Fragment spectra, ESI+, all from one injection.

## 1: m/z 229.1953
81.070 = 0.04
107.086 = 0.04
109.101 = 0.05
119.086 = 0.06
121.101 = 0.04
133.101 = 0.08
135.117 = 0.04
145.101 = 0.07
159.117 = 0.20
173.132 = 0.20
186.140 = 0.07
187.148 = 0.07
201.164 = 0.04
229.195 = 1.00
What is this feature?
Composition C17H25+; not identified further. (p = 0.99). Retention time: 8.5 min.
Peaks:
  229.195 precursor
  201.164 C15H21+
  187.148 C14H19+
  186.140 C14H18+•
  173.132 C13H17+
  119.086 C9H11+
  109.101 C8H13+
  107.086 C8H11+
  81.070 C6H9+

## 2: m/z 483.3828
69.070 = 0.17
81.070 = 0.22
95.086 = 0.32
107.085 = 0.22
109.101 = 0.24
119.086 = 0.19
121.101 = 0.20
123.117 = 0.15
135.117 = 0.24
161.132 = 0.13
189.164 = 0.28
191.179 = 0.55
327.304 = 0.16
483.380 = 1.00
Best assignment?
Formula only (level 4): C32H50O3, [M+H]+. Retention time: 8.4 min.
Peaks:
  483.380 precursor
  327.304 C24H39+
  191.179 C14H23+
  189.164 C14H21+
  119.086 C9H11+
  109.101 C8H13+
  107.085 C8H11+
  95.086 C7H11+
  81.070 C6H9+
  69.070 C5H9+

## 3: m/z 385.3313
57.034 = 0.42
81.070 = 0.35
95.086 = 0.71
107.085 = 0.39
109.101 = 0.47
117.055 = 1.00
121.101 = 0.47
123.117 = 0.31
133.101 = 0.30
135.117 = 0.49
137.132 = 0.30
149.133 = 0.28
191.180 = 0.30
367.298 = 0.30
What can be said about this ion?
Best ion formula, uncertain: C23H45O4+. (p = 0.57). Retention time: 8.2 min.
Ranked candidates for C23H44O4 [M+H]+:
  CC(C)(O)CCCC(CCC(O)C(C)(C)O)C1CCC2C(O)CCCC21C 22%
  something else 78%
Peaks:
  191.180 C14H23+
  137.132 C10H17+
  117.055 C5H9O3+
  109.101 C8H13+
  107.085 C8H11+
  95.086 C7H11+
  81.070 C6H9+
  57.034 C3H5O+

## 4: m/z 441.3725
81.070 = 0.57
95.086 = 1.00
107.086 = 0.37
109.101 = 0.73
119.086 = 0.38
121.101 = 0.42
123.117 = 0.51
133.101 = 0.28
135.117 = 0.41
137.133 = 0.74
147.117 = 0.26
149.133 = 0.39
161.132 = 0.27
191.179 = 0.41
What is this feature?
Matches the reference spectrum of 22-Hydoxy-2-hopen-1-one. Formula C30H48O2, ion [M+H]+, structure CC(C)(O)C1CCC2(C)C1CCC1(C)C2CCC2C3(C)C(=O)C=CC(C)(C)C3CCC21C. Retention time: 8.4 min.
Peaks:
  191.179 C14H23+
  137.133 C10H17+
  119.086 C9H11+
  109.101 C8H13+
  107.086 C8H11+
  95.086 C7H11+
  81.070 C6H9+

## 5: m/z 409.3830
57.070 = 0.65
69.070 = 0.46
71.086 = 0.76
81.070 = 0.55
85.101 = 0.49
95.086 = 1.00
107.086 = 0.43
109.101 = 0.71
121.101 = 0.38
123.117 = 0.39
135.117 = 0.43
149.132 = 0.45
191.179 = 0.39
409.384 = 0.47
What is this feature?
Composition C30H49+; not identified further. (p = 1.00). Retention time: 8.5 min.
Peaks:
  409.384 precursor
  191.179 C14H23+
  109.101 C8H13+
  107.086 C8H11+
  95.086 C7H11+
  85.101 C6H13+
  81.070 C6H9+
  71.086 C5H11+
  69.070 C5H9+
  57.070 C4H9+

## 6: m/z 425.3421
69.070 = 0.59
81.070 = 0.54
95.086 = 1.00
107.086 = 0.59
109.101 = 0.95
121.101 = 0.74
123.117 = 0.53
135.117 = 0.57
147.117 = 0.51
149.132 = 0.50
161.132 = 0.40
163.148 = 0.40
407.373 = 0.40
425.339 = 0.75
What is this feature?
Unknown. Retention time: 8.6 min.

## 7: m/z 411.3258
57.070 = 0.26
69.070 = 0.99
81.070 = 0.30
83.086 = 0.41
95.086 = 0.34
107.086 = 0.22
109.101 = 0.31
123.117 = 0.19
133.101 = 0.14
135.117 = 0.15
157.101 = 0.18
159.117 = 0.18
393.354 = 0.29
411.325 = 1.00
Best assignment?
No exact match. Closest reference: Ergosterol peroxide, CC(C)C(C)C=CC(C)C1CCC2C1(C)CCC1C23C=CC2(CC(O)CCC12C)OO3 ([M+H]+ 429.3363), shifted by -18.0106 (-H2O). Ion formula C28H43O2+. Suggests water lost: an anhydro form, or an in-source dehydration ion of the same compound. The scaffold is a hypothesis. Retention time: 8.6 min.
Peaks:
  411.325 precursor
  157.101 C12H13+
  109.101 C8H13+
  107.086 C8H11+
  95.086 C7H11+
  83.086 C6H11+
  81.070 C6H9+
  69.070 C5H9+
  57.070 C4H9+

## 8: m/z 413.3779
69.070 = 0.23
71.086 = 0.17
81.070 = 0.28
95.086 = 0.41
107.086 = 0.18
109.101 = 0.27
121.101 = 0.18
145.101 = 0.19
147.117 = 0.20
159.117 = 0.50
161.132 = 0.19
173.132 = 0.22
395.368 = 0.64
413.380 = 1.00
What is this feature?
Composition C29H49O+; not identified further. Class: Steroids and steroid derivatives. (p = 1.00). Retention time: 8.6 min.
Peaks:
  413.380 precursor
  395.368 C29H47+
  173.132 C13H17+
  109.101 C8H13+
  107.086 C8H11+
  95.086 C7H11+
  81.070 C6H9+
  71.086 C5H11+
  69.070 C5H9+

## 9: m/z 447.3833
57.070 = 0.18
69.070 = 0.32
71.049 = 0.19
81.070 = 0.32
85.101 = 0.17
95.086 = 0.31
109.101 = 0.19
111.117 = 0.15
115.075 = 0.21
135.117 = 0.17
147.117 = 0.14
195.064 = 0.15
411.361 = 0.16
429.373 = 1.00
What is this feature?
Composition C29H51O3+; not identified further. (p = 1.00). Retention time: 8.7 min.
Peaks:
  429.373 C29H49O2+
  411.361 C29H47O+
  115.075 C6H11O2+
  111.117 C8H15+
  109.101 C8H13+
  95.086 C7H11+
  85.101 C6H13+
  81.070 C6H9+
  71.049 C4H7O+
  69.070 C5H9+
  57.070 C4H9+

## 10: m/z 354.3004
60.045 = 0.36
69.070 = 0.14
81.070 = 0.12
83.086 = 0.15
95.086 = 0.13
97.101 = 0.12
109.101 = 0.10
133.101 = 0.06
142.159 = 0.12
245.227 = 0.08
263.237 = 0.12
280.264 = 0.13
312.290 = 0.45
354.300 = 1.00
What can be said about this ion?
Composition C21H40NO3+; not identified further. Class: Fatty Acyls. (p = 1.00). Retention time: 8.3 min.
Peaks:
  354.300 precursor
  312.290 C19H38NO2+
  280.264 C18H34NO+
  263.237 C18H31O+
  245.227 C18H29+
  142.159 C9H20N+
  109.101 C8H13+
  97.101 C7H13+
  95.086 C7H11+
  83.086 C6H11+
  81.070 C6H9+
  69.070 C5H9+
  60.045 C2H6NO+

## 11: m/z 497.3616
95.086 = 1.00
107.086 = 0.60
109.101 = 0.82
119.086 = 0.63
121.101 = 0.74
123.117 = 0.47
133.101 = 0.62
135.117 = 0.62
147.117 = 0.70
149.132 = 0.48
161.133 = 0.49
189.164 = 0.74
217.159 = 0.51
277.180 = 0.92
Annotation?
Composition C32H49O4+; not identified further. Class: Prenol lipids. (p = 1.00). Retention time: 8.5 min.
Peaks:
  277.180 C17H25O3+
  217.159 C15H21O+
  189.164 C14H21+
  119.086 C9H11+
  109.101 C8H13+
  107.086 C8H11+
  95.086 C7H11+

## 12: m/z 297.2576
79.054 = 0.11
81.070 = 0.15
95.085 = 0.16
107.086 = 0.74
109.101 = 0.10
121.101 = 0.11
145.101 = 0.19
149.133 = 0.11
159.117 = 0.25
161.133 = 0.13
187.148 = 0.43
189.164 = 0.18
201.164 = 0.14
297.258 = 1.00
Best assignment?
Composition C22H33+; not identified further. (p = 0.92). Retention time: 8.5 min.
Peaks:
  297.258 precursor
  201.164 C15H21+
  189.164 C14H21+
  187.148 C14H19+
  109.101 C8H13+
  107.086 C8H11+
  95.085 C7H11+
  81.070 C6H9+
  79.054 C6H7+

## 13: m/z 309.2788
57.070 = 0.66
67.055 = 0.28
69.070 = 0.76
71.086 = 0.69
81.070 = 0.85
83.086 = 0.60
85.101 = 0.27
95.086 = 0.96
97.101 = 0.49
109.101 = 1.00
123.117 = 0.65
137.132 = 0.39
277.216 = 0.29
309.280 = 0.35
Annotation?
Composition C20H37O2+; not identified further. Class: Fatty Acyls. (p = 1.00). Retention time: 8.6 min.
Peaks:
  309.280 precursor
  137.132 C10H17+
  109.101 C8H13+
  97.101 C7H13+
  95.086 C7H11+
  85.101 C6H13+
  83.086 C6H11+
  81.070 C6H9+
  71.086 C5H11+
  69.070 C5H9+
  67.055 C5H7+
  57.070 C4H9+

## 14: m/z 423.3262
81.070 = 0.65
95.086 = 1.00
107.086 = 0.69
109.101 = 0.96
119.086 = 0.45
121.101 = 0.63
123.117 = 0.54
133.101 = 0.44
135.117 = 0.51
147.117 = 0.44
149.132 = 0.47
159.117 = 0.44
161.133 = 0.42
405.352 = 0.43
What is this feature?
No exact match. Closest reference: Trametenolic acid, CC(C)=CCCC(C(=O)O)C1CCC2(C)C3=C(CCC12C)C1(C)CCC(O)C(C)(C)C1CC3 ([M+H-H2O]+ 439.3571), shifted by -16.0313 (-CH4). That gives C29H43O2+. The link is tentative. Retention time: 8.7 min.
Peaks:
  119.086 C9H11+
  109.101 C8H13+
  107.086 C8H11+
  95.086 C7H11+
  81.070 C6H9+

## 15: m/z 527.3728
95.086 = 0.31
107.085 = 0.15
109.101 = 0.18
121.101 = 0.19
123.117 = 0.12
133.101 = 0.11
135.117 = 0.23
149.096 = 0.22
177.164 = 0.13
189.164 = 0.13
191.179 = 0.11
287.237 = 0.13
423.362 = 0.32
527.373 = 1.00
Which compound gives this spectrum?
Composition C33H51O5+; not identified further. (p = 0.98). Retention time: 8.5 min.
Peaks:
  527.373 precursor
  423.362 C30H47O+
  287.237 C20H31O+
  191.179 C14H23+
  189.164 C14H21+
  177.164 C13H21+
  149.096 C10H13O+
  109.101 C8H13+
  107.085 C8H11+
  95.086 C7H11+

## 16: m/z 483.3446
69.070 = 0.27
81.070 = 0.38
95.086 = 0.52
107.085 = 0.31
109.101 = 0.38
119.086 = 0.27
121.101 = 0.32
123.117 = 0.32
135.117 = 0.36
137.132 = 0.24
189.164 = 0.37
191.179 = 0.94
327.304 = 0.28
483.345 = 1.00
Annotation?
Composition C29H48NaO4+; not identified further. This ion alone may not settle the call. (p = 0.97). Retention time: 8.4 min.
Peaks:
  483.345 precursor
  327.304 C24H39+
  191.179 C14H23+
  189.164 C14H21+
  137.132 C10H17+
  119.086 C9H11+
  109.101 C8H13+
  107.085 C8H11+
  95.086 C7H11+
  81.070 C6H9+
  69.070 C5H9+

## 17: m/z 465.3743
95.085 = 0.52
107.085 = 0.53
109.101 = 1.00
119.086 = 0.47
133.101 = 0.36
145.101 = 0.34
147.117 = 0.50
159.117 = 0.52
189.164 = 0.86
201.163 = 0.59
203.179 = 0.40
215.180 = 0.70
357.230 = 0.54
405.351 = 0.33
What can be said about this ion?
Composition C32H49O2+; not identified further. Class: Prenol lipids. (p = 1.00). Retention time: 8.4 min.
Peaks:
  405.351 C30H45+
  215.180 C16H23+
  203.179 C15H23+
  201.163 C15H21+
  189.164 C14H21+
  119.086 C9H11+
  109.101 C8H13+
  107.085 C8H11+
  95.085 C7H11+

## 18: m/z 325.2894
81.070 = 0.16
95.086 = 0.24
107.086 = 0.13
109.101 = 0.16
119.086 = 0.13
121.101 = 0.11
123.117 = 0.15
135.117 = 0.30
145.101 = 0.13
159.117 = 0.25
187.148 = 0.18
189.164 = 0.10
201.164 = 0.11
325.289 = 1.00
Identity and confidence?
Composition C24H37+; not identified further. (p = 0.94). Retention time: 8.2 min.
Peaks:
  325.289 precursor
  201.164 C15H21+
  189.164 C14H21+
  187.148 C14H19+
  119.086 C9H11+
  109.101 C8H13+
  107.086 C8H11+
  95.086 C7H11+
  81.070 C6H9+

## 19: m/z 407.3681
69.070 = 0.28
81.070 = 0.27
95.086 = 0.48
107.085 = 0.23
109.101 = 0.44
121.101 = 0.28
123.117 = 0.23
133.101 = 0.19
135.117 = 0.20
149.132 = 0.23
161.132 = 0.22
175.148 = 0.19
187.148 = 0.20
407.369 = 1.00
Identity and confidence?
Composition C30H47+; not identified further. (p = 0.97). Retention time: 8.6 min.
Peaks:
  407.369 precursor
  187.148 C14H19+
  175.148 C13H19+
  109.101 C8H13+
  107.085 C8H11+
  95.086 C7H11+
  81.070 C6H9+
  69.070 C5H9+

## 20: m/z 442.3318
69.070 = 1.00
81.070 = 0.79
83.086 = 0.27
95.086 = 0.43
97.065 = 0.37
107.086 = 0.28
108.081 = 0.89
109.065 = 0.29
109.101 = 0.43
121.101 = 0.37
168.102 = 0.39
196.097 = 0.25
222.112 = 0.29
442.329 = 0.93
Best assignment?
Composition C28H44NO3+; not identified further. (p = 0.97). Retention time: 8.6 min.
Peaks:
  442.329 precursor
  222.112 C12H16NO3+
  196.097 C10H14NO3+
  168.102 C9H14NO2+
  109.101 C8H13+
  109.065 C7H9O+
  108.081 C7H10N+
  107.086 C8H11+
  97.065 C6H9O+
  95.086 C7H11+
  83.086 C6H11+
  81.070 C6H9+
  69.070 C5H9+

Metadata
Source given for the study: environmental samples
Acquired on: Q Exactive
Preparation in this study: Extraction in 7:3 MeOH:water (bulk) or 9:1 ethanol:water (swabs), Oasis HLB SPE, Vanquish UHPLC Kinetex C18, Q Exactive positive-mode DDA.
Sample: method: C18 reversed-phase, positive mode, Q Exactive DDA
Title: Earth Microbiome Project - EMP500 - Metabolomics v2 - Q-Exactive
